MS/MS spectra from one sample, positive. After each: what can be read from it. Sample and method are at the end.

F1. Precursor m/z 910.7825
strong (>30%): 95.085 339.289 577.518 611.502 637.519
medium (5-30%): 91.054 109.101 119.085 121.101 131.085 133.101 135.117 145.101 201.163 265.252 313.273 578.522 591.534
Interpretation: Level 3: TG 55:6 | C58H100O6 | [M+NH4]+. Only the total of carbons and double bonds is known. It comes off at 1645 s.
Annotated peaks: 91.054: C7H7+; 95.085: C7H11+; 109.101: C8H13+; 119.085: C9H11+; 121.101: C9H13+; 131.085: C10H11+; 133.101: C10H13+; 135.117: C10H15+; 145.101: C11H13+; 201.163: C15H21+; 265.252: C18H33O+; 313.273: C19H37O3+; 339.289: C21H39O3+; 577.518: C37H69O4+; 591.534: C38H71O4+; 611.502: C40H67O4+; 637.519: C42H69O4+

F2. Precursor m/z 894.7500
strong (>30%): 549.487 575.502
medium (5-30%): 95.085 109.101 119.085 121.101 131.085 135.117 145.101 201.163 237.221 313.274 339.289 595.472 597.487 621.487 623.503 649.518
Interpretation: triacylglycerol; TG 54:7; C57H96O6; [M+NH4]+. Sum composition; the individual chains are not resolved. It comes off at 1614 s.
Annotated peaks: 95.085: C7H11+; 109.101: C8H13+; 119.085: C9H11+; 121.101: C9H13+; 131.085: C10H11+; 135.117: C10H15+; 145.101: C11H13+; 201.163: C15H21+; 237.221: C16H29O+; 313.274: C19H37O3+; 339.289: C21H39O3+; 549.487: C35H65O4+; 575.502: C37H67O4+; 595.472: C39H63O4+; 597.487: C39H65O4+; 621.487: C41H65O4+; 623.503: C41H67O4+; 649.518: C43H69O4+

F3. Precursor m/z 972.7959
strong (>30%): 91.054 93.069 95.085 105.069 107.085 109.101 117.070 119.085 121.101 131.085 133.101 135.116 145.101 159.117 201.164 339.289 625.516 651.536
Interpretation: Ion formula C63H106NO6+; adduct and structure open. Class: Glycerolipids. Estimated probability 1.00. It comes off at 1622 s.
Annotated peaks: 91.054: C7H7+; 93.069: C7H9+; 95.085: C7H11+; 105.069: C8H9+; 107.085: C8H11+; 109.101: C8H13+; 117.070: C9H9+; 119.085: C9H11+; 121.101: C9H13+; 131.085: C10H11+; 133.101: C10H13+; 135.116: C10H15+; 145.101: C11H13+; 159.117: C12H15+; 201.164: C15H21+; 339.289: C21H39O3+; 625.516: C41H69O4+; 651.536: C46H69NO+•

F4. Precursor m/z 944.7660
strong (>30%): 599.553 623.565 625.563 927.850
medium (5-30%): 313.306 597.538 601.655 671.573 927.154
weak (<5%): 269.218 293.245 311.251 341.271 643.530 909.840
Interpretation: Ion formula C61H102NO6+; adduct and structure open. Class: Glycerolipids. Estimated probability 0.93. It comes off at 1613 s.
Annotated peaks: 597.538: C44H69+; 599.553: C44H71+; 623.565: C42H73NO2+•; 671.573: C47H75O2+

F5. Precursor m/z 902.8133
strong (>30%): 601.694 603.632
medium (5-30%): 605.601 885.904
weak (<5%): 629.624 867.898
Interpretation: Ion formula C57H108NO6+; adduct and structure open. Estimated probability 0.90. It comes off at 1698 s.

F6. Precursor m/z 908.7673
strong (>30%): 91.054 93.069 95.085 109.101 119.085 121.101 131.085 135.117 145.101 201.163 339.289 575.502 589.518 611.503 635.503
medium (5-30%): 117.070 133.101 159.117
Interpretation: triacylglycerol; TG 55:7; C58H98O6; [M+NH4]+. Only the total of carbons and double bonds is known. It comes off at 1622 s.
Annotated peaks: 91.054: C7H7+; 93.069: C7H9+; 95.085: C7H11+; 109.101: C8H13+; 117.070: C9H9+; 119.085: C9H11+; 121.101: C9H13+; 131.085: C10H11+; 133.101: C10H13+; 135.117: C10H15+; 145.101: C11H13+; 159.117: C12H15+; 201.163: C15H21+; 339.289: C21H39O3+; 575.502: C37H67O4+; 589.518: C38H69O4+; 611.503: C40H67O4+; 635.503: C42H67O4+

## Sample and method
Sample origin: Homo sapiens
Acquired on: LTQ Velos ETD
Study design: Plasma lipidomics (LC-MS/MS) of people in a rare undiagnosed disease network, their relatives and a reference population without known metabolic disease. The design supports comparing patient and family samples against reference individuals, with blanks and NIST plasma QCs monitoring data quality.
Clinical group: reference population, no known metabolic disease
Method: LC-MS/MS lipidomics positive mode
Material: blood plasma
Project: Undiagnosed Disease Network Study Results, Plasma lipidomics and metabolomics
